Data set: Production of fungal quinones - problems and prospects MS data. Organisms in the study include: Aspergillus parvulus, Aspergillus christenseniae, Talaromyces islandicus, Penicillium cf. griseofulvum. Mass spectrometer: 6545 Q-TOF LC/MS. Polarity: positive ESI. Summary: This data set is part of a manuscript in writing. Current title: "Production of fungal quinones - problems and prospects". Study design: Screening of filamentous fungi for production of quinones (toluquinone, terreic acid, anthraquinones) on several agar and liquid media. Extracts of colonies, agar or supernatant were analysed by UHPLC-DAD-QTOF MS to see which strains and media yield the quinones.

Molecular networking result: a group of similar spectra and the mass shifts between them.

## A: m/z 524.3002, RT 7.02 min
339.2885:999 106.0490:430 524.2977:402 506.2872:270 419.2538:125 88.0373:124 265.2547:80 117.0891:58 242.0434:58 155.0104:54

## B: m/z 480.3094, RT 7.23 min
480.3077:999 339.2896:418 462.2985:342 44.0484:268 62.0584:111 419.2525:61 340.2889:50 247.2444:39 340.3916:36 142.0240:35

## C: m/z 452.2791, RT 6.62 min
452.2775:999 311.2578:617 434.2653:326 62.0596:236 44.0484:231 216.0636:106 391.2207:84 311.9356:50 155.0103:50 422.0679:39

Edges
B vs C: delta m/z 28.0303, +C2H4
A vs B: delta m/z 43.9908, +CO2

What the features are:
B: LPE 18:1, C23H46NO7P, [M+H]+; lysophosphatidylethanolamine by its class-specific fragments.
C: Lipid: LPE 16:1 (C21H42NO7P, [M+H]+). Double-bond position and branching are not determined.
A: C24H46NO9P, seen as [M+H]+: LPS 18:1.
